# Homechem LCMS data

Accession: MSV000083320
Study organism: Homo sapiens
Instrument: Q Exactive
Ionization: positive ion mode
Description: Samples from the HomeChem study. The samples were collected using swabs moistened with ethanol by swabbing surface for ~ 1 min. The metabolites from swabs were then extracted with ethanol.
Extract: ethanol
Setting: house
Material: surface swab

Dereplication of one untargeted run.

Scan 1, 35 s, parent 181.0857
79.0544 [10][C6H7+]  91.0544 [9]  93.0700 [23][C7H9+ (C3H4O3 lost)]  95.0493 [22][C6H7O+ (C4H6O2 lost)]  99.0442 [34]  107.0491 [11][C7H7O+ (C3H6O2 lost)]  107.0855 [24][C8H11+ (C2H2O3 lost)]  109.0645 [6]  111.0803 [12][C7H11O+ (C3H2O2 lost)]  117.0698 [8]  121.0648 [33][C8H9O+ (C2H4O2 lost)]  123.0441 [16][C7H7O2+ (C3H6O lost)]  135.0805 [100][C9H11O+ (CH2O2 lost)]  137.0596 [6][C8H9O2+ (C2H4O lost)]  139.0754 [29][C8H11O2+ (C2H2O lost)]  153.0913 [8][C9H13O2+ (CO lost)]  163.0754 [58][C10H11O2+ (H2O lost)]  181.0857 [77][precursor]
Interpretation: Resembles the [M+H-H2O]+ spectrum of 3,4-dihydroxyphenylglycol (OCC(O)c1ccc(O)c(O)c1, m/z 153.0546); the precursor differs by +C2H4. Ion formula C10H13O3+. The scaffold is a hypothesis.

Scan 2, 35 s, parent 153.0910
79.0544 [11][C6H7+ (C3H6O2 lost)]  81.0701 [7][C6H9+ (C3H4O2 lost)]  83.0492 [9][C5H7O+ (C4H6O lost)]  91.0541 [6][C7H7+ (C2H6O2 lost)]  93.0700 [20][C7H9+ (C2H4O2 lost)]  95.0492 [77][C6H7O+ (C3H6O lost)]  99.0439 [7][C5H7O2+ (C4H6 lost)]  107.0494 [13][C7H7O+ (C2H6O lost)]  107.0854 [15][C8H11+ (CH2O2 lost)]  109.0648 [23][C7H9O+ (C2H4O lost)]  111.0443 [17][C6H7O2+ (C3H6 lost)]  111.0805 [100][C7H11O+ (C2H2O lost)]  123.0803 [5][C8H11O+ (CH2O lost)]  125.0597 [18][C7H9O2+ (C2H4 lost)]  125.0962 [6][C8H13O+ (CO lost)]  135.0440 [6]  135.0807 [17][C9H11O+ (H2O lost)]  153.0911 [69][precursor]
Interpretation: Ion formula C9H13O2+; adduct and structure open.

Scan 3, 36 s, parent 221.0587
107.0603 [4][C6H7N2+]  108.0682 [6]  119.0854 [1]  150.0549 [1]  159.0783 [1]  169.0633 [2]  170.0720 [1]  185.0821 [21][C10H9N4+ (HCl lost)]  186.0900 [59][C10H10N4+•]  204.0322 [2]  221.0589 [100][precursor]
Interpretation: Ion formula C10H10ClN4+; adduct and structure open.

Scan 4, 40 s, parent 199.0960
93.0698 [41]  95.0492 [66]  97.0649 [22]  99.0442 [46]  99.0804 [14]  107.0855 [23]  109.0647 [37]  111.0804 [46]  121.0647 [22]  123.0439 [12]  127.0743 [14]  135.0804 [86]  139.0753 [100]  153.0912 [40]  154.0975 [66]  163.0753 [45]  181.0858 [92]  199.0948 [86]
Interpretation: No annotation.

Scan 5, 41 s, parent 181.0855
81.0337 [13][C5H5O+]  93.0700 [17][C7H9+ (C3H4O3 lost)]  95.0492 [27][C6H7O+ (C4H6O2 lost)]  97.0650 [8][C6H9O+ (C4H4O2 lost)]  99.0441 [56][C5H7O2+ (C5H6O lost)]  107.0856 [22][C8H11+ (C2H2O3 lost)]  109.0285 [62][C6H5O2+ (C4H8O lost)]  111.0805 [8][C7H11O+ (C3H2O2 lost)]  117.0700 [11][C9H9+ (CH2O2 + H2O lost)]  121.0648 [36][C8H9O+ (C2H4O2 lost)]  123.0441 [22][C7H7O2+ (C3H6O lost)]  125.0597 [8][C7H9O2+ (C3H4O lost)]  135.0804 [100][C9H11O+ (CH2O2 lost)]  137.0234 [10][C7H5O3+ (C3H8 lost)]  139.0753 [25][C8H11O2+ (C2H2O lost)]  153.0546 [25][C8H9O3+ (C2H4 lost)]  163.0754 [77][C10H11O2+ (H2O lost)]  181.0855 [94][precursor]
Interpretation: Ion formula C10H13O3+; adduct and structure open.

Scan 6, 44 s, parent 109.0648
79.0544 [40][C6H7+ (CH2O lost)]  81.0337 [12][C5H5O+ (C2H4 lost)]  81.0701 [46][C6H9+ (CO lost)]  91.0543 [4][C7H7+ (H2O lost)]  94.0414 [3]  95.0492 [2][C6H7O+ (CH2 lost)]  107.0492 [2]  109.0648 [100][precursor]
Interpretation: Ion formula C7H9O+; adduct and structure open.

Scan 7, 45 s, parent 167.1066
79.0544 [32][C6H7+ (C4H8O2 lost)]  81.0700 [33][C6H9+ (C4H6O2 lost)]  84.9598 [17]  93.0699 [28][C7H9+ (C3H6O2 lost)]  97.0647 [20][C6H9O+ (C4H6O lost)]  107.0493 [22][C7H7O+ (C3H8O lost)]  107.0856 [68][C8H11+ (C2H4O2 lost)]  109.0649 [99][C7H9O+ (C3H6O lost)]  121.0647 [34][C8H9O+ (C2H6O lost)]  121.1012 [34][C9H13+ (CH2O2 lost)]  123.0440 [54][C7H7O2+ (C3H8 lost)]  125.0598 [27][C7H9O2+ (C3H6 lost)]  125.0961 [55][C8H13O+ (C2H2O lost)]  131.0855 [23][C10H11+ (2 H2O lost)]  139.0754 [23][C8H11O2+ (C2H4 lost)]  149.0600 [36]  149.0961 [64][C10H13O+ (H2O lost)]  167.1066 [100][precursor]
Interpretation: Ion formula C10H15O2+; adduct and structure open.

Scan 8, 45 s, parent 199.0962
93.0698 [20][C7H9+]  95.0492 [100][C6H7O+]  99.0442 [14][C5H7O2+]  99.0803 [12][C6H11O+]  107.0855 [13][C8H11+ (C2H4O4 lost)]  109.0648 [35][C7H9O+ (C3H6O3 lost)]  111.0805 [23][C7H11O+ (C3H4O3 lost)]  123.0442 [11][C7H7O2+ (C3H8O2 lost)]  127.0746 [11][C7H11O2+ (C3H4O2 lost)]  135.0803 [34][C9H11O+ (CH2O2 + H2O lost)]  139.0753 [53][C8H11O2+ (C2H4O2 lost)]  140.0468 [39][C7H8O3+•]  153.0912 [32][C9H13O2+ (CH2O2 lost)]  154.0971 [16]  155.0697 [11][C8H11O3+ (C2H4O lost)]  163.0751 [14][C10H11O2+ (2 H2O lost)]  181.0860 [32][C10H13O3+ (H2O lost)]  199.0953 [35][precursor]
Interpretation: Ion C10H15O4+, likely [M+H]+ of C10H14O4; structure open.

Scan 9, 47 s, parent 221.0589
84.9601 [1]  89.0599 [4]  107.0603 [1]  108.0682 [6][C6H8N2+•]  119.0851 [1]  147.0799 [1]  159.0793 [1]  161.0963 [2]  169.0643 [2]  170.0710 [2]  175.1119 [1]  179.1070 [2]  185.0821 [22][C10H9N4+ (HCl lost)]  186.0900 [58][C10H10N4+•]  203.1046 [1]  204.0330 [1]  221.0591 [100][precursor]
Interpretation: Ion C10H10ClN4+, likely [M+H]+ of C10H9ClN4; structure open.
Structure candidates for C10H9ClN4 [M+H]+, most likely first: 4-N-(6-chloropyridazin-3-yl)benzene-1,4-diamine, Nc1ccc(Nc2ccc(Cl)nn2)cc1 (29%); 4-N-(5-chloropyrimidin-2-yl)benzene-1,4-diamine, Nc1ccc(Nc2ncc(Cl)cn2)cc1 (4%); Nc1ccc(Nc2nccc(Cl)n2)cc1 (in silico) (3%); something else (64%)

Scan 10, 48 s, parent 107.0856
79.0545 [57][C6H7+ (C2H4 lost)]  91.0543 [100][C7H7+ (CH4 lost)]  92.0620 [3]  95.0492 [7]  105.0700 [40]  107.0856 [93][precursor]
Interpretation: Ion formula C8H11+; adduct and structure open.

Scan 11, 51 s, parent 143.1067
79.0544 [7][C6H7+ (C2H8O2 lost)]  81.0702 [9][C6H9+ (C2H6O2 lost)]  83.0493 [16][C5H7O+ (C3H8O lost)]  83.0857 [20][C6H11+ (C2H4O2 lost)]  85.0649 [91][C5H9O+ (C3H6O lost)]  91.0543 [3]  97.1012 [39][C7H13+ (CH2O2 lost)]  99.0440 [1]  105.0701 [2]  107.0856 [100][C8H11+ (2 H2O lost)]  109.0649 [2]  125.0962 [73][C8H13O+ (H2O lost)]  143.1067 [35][precursor]
Interpretation: Ion C8H15O2+, likely [M+H]+ of C8H14O2; structure open.

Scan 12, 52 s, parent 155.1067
79.0544 [10][C6H7+ (C3H8O2 lost)]  81.0700 [13][C6H9+ (C3H6O2 lost)]  85.0650 [15][C5H9O+ (C4H6O lost)]  93.0699 [15][C7H9+ (C2H6O2 lost)]  95.0492 [38][C6H7O+ (C3H8O lost)]  95.0856 [43][C7H11+ (C2H4O2 lost)]  97.0648 [85][C6H9O+ (C3H6O lost)]  99.0441 [51][C5H7O2+ (C4H8 lost)]  109.0649 [22][C7H9O+ (C2H6O lost)]  109.1012 [19][C8H13+ (CH2O2 lost)]  111.0802 [17][C7H11O+ (C2H4O lost)]  113.9637 [35]  123.0441 [11]  127.0751 [8][C7H11O2+ (C2H4 lost)]  131.9741 [13]  137.0960 [22][C9H13O+ (H2O lost)]  140.0467 [33]  155.1067 [100][precursor]
Interpretation: Ion C9H15O2+, likely [M+H]+ of C9H14O2; structure open.

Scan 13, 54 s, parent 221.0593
89.0597 [16]  107.0606 [2]  108.0682 [5]  119.0857 [1]  133.0860 [4]  149.0958 [1]  159.0789 [2]  161.0961 [2]  163.0756 [1]  169.0634 [2]  170.0725 [1]  185.0821 [18][C10H9N4+ (HCl lost)]  186.0900 [47][C10H10N4+•]  203.1085 [1]  221.0590 [100][precursor]
Interpretation: Ion C10H10ClN4+, likely [M+H]+ of C10H9ClN4; structure open.
Structure candidates for C10H9ClN4 [M+H]+, most likely first: 4-N-(6-chloropyridazin-3-yl)benzene-1,4-diamine, Nc1ccc(Nc2ccc(Cl)nn2)cc1 (29%); 4-N-(5-chloropyrimidin-2-yl)benzene-1,4-diamine, Nc1ccc(Nc2ncc(Cl)cn2)cc1 (4%); Nc1ccc(Nc2nccc(Cl)n2)cc1 (in silico) (3%); something else (64%)

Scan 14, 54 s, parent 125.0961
79.0544 [12][C6H7+ (C2H6O lost)]  81.0700 [13][C6H9+ (C2H4O lost)]  83.0493 [41][C5H7O+ (C3H6 lost)]  83.0857 [3][C6H11+ (C2H2O lost)]  91.0542 [7][C7H7+ (CH6O lost)]  95.0493 [1]  95.0855 [2]  97.0648 [7][C6H9O+ (C2H4 lost)]  97.1012 [3][C7H13+ (CO lost)]  105.0700 [6]  107.0855 [63][C8H11+ (H2O lost)]  109.0648 [4][C7H9O+ (CH4 lost)]  119.0604 [1]  125.0961 [100][precursor]
Interpretation: Ion formula C8H13O+; adduct and structure open. Likely class: Organooxygen compounds.

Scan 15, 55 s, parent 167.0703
79.0544 [15][C6H7+ (C3H4O3 lost)]  81.0700 [21][C6H9+ (C3H2O3 lost)]  91.0542 [17][C7H7+ (C2H4O3 lost)]  93.0699 [21][C7H9+ (C2H2O3 lost)]  95.0493 [11][C6H7O+ (C3H4O2 lost)]  97.0649 [18][C6H9O+ (C3H2O2 lost)]  107.0855 [50]  109.0649 [60][C7H9O+ (C2H2O2 lost)]  121.0647 [33][C8H9O+ (CH2O2 lost)]  121.1012 [18]  123.0805 [15][C8H11O+ (CO2 lost)]  125.0597 [40][C7H9O2+ (C2H2O lost)]  125.0960 [30]  131.0853 [13]  139.0752 [14][C8H11O2+ (CO lost)]  149.0598 [100][C9H9O2+ (H2O lost)]  149.0961 [35]  167.0702 [79][precursor]
Interpretation: Ion formula C9H11O3+; adduct and structure open.

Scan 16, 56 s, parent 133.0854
80.0348 [2]  89.0598 [100][C4H9O2+ (C2H4O lost)]  91.0541 [7]  93.8734 [2]  105.0699 [41]  127.0726 [2]  131.0860 [3]  133.0856 [8][precursor]
Interpretation: Ion formula C6H13O3+; adduct and structure open. Possibly formed in the source.

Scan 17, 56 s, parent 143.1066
79.0546 [6][C6H7+ (C2H8O2 lost)]  81.0700 [8][C6H9+ (C2H6O2 lost)]  83.0493 [14][C5H7O+ (C3H8O lost)]  83.0856 [17][C6H11+ (C2H4O2 lost)]  85.0649 [79][C5H9O+ (C3H6O lost)]  91.0543 [2]  97.1012 [38][C7H13+ (CH2O2 lost)]  99.0443 [1]  105.0696 [2]  107.0855 [100][C8H11+ (2 H2O lost)]  109.0651 [2]  125.0961 [70][C8H13O+ (H2O lost)]  143.1066 [32][precursor]
Interpretation: Ion C8H15O2+, likely [M+H]+ of C8H14O2; structure open.

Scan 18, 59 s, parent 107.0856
79.0545 [63][C6H7+ (C2H4 lost)]  91.0543 [100][C7H7+ (CH4 lost)]  92.0621 [4]  95.0492 [8]  105.0700 [42]  107.0856 [94][precursor]
Interpretation: Ion formula C8H11+; adduct and structure open.

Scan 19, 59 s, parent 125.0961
79.0545 [15][C6H7+ (C2H6O lost)]  81.0337 [1]  81.0701 [15][C6H9+ (C2H4O lost)]  83.0493 [40][C5H7O+ (C3H6 lost)]  83.0857 [4][C6H11+ (C2H2O lost)]  91.0543 [6][C7H7+ (CH6O lost)]  95.0493 [2]  95.0856 [1]  97.0649 [19][C6H9O+ (C2H4 lost)]  97.1011 [2][C7H13+ (CO lost)]  105.0700 [4]  107.0490 [2]  107.0856 [60][C8H11+ (H2O lost)]  109.0648 [4][C7H9O+ (CH4 lost)]  119.0603 [1]  125.0962 [100][precursor]
Interpretation: Ion formula C8H13O+; adduct and structure open. Likely class: Organooxygen compounds.

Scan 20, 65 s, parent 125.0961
79.0544 [24][C6H7+ (C2H6O lost)]  81.0336 [1]  81.0701 [15][C6H9+ (C2H4O lost)]  83.0493 [45][C5H7O+ (C3H6 lost)]  83.0858 [3][C6H11+ (C2H2O lost)]  91.0542 [6][C7H7+ (CH6O lost)]  95.0492 [2]  95.0855 [2][C7H11+ (CH2O lost)]  97.0283 [2]  97.0648 [31][C6H9O+ (C2H4 lost)]  97.1012 [4][C7H13+ (CO lost)]  105.0699 [5]  107.0491 [4]  107.0855 [61][C8H11+ (H2O lost)]  109.0647 [3][C7H9O+ (CH4 lost)]  111.0439 [2]  125.0962 [100][precursor]
Interpretation: Ion formula C8H13O+; adduct and structure open. Likely class: Organooxygen compounds.

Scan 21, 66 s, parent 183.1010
81.0699 [11][C6H9+]  93.0699 [12][C7H9+ (C3H6O3 lost)]  95.0492 [59][C6H7O+ (C4H8O2 lost)]  95.0855 [23][C7H11+ (C3H4O3 lost)]  97.0648 [14][C6H9O+ (C4H6O2 lost)]  99.0441 [33][C5H7O2+ (C5H8O lost)]  109.0648 [12][C7H9O+ (C3H6O2 lost)]  119.0857 [11][C9H11+ (CH2O2 + H2O lost)]  123.0442 [52][C7H7O2+ (C3H8O lost)]  123.0805 [51][C8H11O+ (C2H4O2 lost)]  125.0598 [20][C7H9O2+ (C3H6O lost)]  137.0957 [18][C9H13O+ (CH2O2 lost)]  140.0468 [12][C7H8O3+•]  141.0914 [9][C8H13O2+ (C2H2O lost)]  147.0803 [11][C10H11O+ (2 H2O lost)]  155.0705 [22][C8H11O3+ (C2H4 lost)]  165.0911 [44][C10H13O2+ (H2O lost)]  183.1003 [100][precursor]
Interpretation: Ion formula C10H15O3+; adduct and structure open.

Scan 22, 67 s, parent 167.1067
79.0545 [17][C6H7+ (C4H8O2 lost)]  81.0701 [24][C6H9+ (C4H6O2 lost)]  91.0541 [16][C7H7+ (C3H8O2 lost)]  93.0699 [27][C7H9+ (C3H6O2 lost)]  97.1013 [19][C7H13+ (C3H2O2 lost)]  107.0855 [70][C8H11+ (C2H4O2 lost)]  109.0649 [95][C7H9O+ (C3H6O lost)]  121.0650 [16][C8H9O+ (C2H6O lost)]  121.1011 [34][C9H13+ (CH2O2 lost)]  123.0805 [18][C8H11O+ (C2H4O lost)]  125.0597 [19][C7H9O2+ (C3H6 lost)]  125.0962 [50][C8H13O+ (C2H2O lost)]  131.0859 [19][C10H11+ (2 H2O lost)]  146.0595 [14]  149.0598 [33]  149.0962 [55][C10H13O+ (H2O lost)]  150.0914 [13]  167.1067 [100][precursor]
Interpretation: Ion formula C10H15O2+; adduct and structure open.

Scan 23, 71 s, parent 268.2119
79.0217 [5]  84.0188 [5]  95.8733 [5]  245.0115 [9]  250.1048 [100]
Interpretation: Unknown.

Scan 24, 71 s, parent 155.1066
79.0545 [7][C6H7+ (C3H8O2 lost)]  81.0700 [16][C6H9+ (C3H6O2 lost)]  85.0649 [13][C5H9O+ (C4H6O lost)]  93.0699 [11][C7H9+ (C2H6O2 lost)]  95.0492 [22][C6H7O+ (C3H8O lost)]  95.0855 [36][C7H11+ (C2H4O2 lost)]  97.0648 [82][C6H9O+ (C3H6O lost)]  99.0440 [50][C5H7O2+ (C4H8 lost)]  109.0649 [21][C7H9O+ (C2H6O lost)]  109.1011 [13][C8H13+ (CH2O2 lost)]  111.0441 [35][C6H7O2+ (C3H8 lost)]  113.9636 [20]  127.0753 [6][C7H11O2+ (C2H4 lost)]  129.0544 [7]  131.9740 [7]  137.0598 [7]  137.0960 [19][C9H13O+ (H2O lost)]  155.1066 [100][precursor]
Interpretation: Ion C9H15O2+, likely [M+H]+ of C9H14O2; structure open.

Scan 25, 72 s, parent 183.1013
81.0699 [15][C6H9+]  93.0699 [21][C7H9+ (C3H6O3 lost)]  95.0491 [100][C6H7O+ (C4H8O2 lost)]  95.0855 [30][C7H11+ (C3H4O3 lost)]  97.0649 [24][C6H9O+ (C4H6O2 lost)]  99.0441 [62][C5H7O2+ (C5H8O lost)]  109.0645 [15][C7H9O+ (C3H6O2 lost)]  109.1014 [14][C8H13+ (C2H2O3 lost)]  119.0855 [23][C9H11+ (CH2O2 + H2O lost)]  123.0440 [72][C7H7O2+ (C3H8O lost)]  123.0804 [91][C8H11O+ (C2H4O2 lost)]  125.0598 [34][C7H9O2+ (C3H6O lost)]  137.0960 [23][C9H13O+ (CH2O2 lost)]  140.0465 [20][C7H8O3+•]  147.0805 [19][C10H11O+ (2 H2O lost)]  155.0704 [27][C8H11O3+ (C2H4 lost)]  165.0910 [64][C10H13O2+ (H2O lost)]  183.1004 [92][precursor]
Interpretation: Ion formula C10H15O3+; adduct and structure open.

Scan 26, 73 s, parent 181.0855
79.0545 [5][C6H7+]  83.0493 [6][C5H7O+ (C5H6O2 lost)]  91.0542 [12][C7H7+ (C3H6O3 lost)]  93.0699 [35][C7H9+ (C3H4O3 lost)]  95.0491 [29][C6H7O+ (C4H6O2 lost)]  99.0440 [29][C5H7O2+ (C5H6O lost)]  103.0545 [4][C8H7+ (C2H6O3 lost)]  107.0855 [14][C8H11+ (C2H2O3 lost)]  111.0805 [9][C7H11O+ (C3H2O2 lost)]  117.0699 [7][C9H9+ (CH2O2 + H2O lost)]  121.0647 [34][C8H9O+ (C2H4O2 lost)]  123.0440 [17][C7H7O2+ (C3H6O lost)]  135.0804 [55][C9H11O+ (CH2O2 lost)]  139.0755 [11][C8H11O2+ (C2H2O lost)]  153.0911 [10][C9H13O2+ (CO lost)]  163.0754 [43][C10H11O2+ (H2O lost)]  166.0624 [8][C9H10O3+•]  181.0858 [100][precursor]
Interpretation: Ion formula C10H13O3+; adduct and structure open.

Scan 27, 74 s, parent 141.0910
79.0545 [11][C6H7+ (C2H6O2 lost)]  81.0337 [3]  81.0700 [88][C6H9+ (C2H4O2 lost)]  85.0285 [59][C4H5O2+ (C4H8 lost)]  85.0649 [2]  93.0699 [5][C7H9+ (CH4O2 lost)]  95.0492 [10][C6H7O+ (C2H6O lost)]  95.0855 [87][C7H11+ (CH2O2 lost)]  97.0648 [100][C6H9O+ (C2H4O lost)]  99.0442 [4][C5H7O2+ (C3H6 lost)]  99.0804 [11][C6H11O+ (C2H2O lost)]  105.0699 [5][C8H9+ (2 H2O lost)]  113.0599 [2]  113.0961 [7][C7H13O+ (CO lost)]  117.9660 [2]  123.0441 [3]  123.0804 [60][C8H11O+ (H2O lost)]  141.0910 [42][precursor]
Interpretation: Ion formula C8H13O2+; adduct and structure open.
Structure candidates, most likely first: 3-(oxan-2-yl)propanoic acid, O=C(O)CCC1CCCCO1 as [M+H-H2O]+ (22%); Dimedone, CC1(C)CC(=O)CC(=O)C1 as [M+H]+ (10%); 5-(1-hydroxy-2-methylpropyl)oxolan-2-one, CC(C)C(O)C1CCC(=O)O1 as [M+H-H2O]+ (6%); something else (62%)

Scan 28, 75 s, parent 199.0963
91.0543 [13][C7H7+]  93.0699 [20][C7H9+]  95.0491 [35][C6H7O+]  97.0648 [4][C6H9O+]  99.0440 [7][C5H7O2+]  109.0647 [8][C7H9O+ (C3H6O3 lost)]  111.0804 [5][C7H11O+ (C3H4O3 lost)]  121.0646 [24][C8H9O+ (C2H6O3 lost)]  135.0805 [9][C9H11O+ (CH2O2 + H2O lost)]  139.0757 [10][C8H11O2+ (C2H4O2 lost)]  140.0465 [7]  149.0602 [8][C9H9O2+ (CH6O2 lost)]  153.0913 [13][C9H13O2+ (CH2O2 lost)]  155.0706 [5][C8H11O3+ (C2H4O lost)]  163.0753 [8][C10H11O2+ (2 H2O lost)]  166.0621 [11][C9H10O3+•]  181.0858 [100][C10H13O3+ (H2O lost)]  199.0962 [9][precursor]
Interpretation: Ion C10H15O4+, likely [M+H]+ of C10H14O4; structure open.

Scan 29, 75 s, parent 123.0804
79.0544 [7][C6H7+ (C2H4O lost)]  81.0336 [1]  81.0700 [17][C6H9+ (C2H2O lost)]  91.0542 [2]  93.0699 [13][C7H9+ (CH2O lost)]  95.0491 [6][C6H7O+ (C2H4 lost)]  95.0855 [47][C7H11+ (CO lost)]  105.0699 [5][C8H9+ (H2O lost)]  108.0569 [1]  123.0804 [100][precursor]
Interpretation: Ion formula C8H11O+; adduct and structure open.
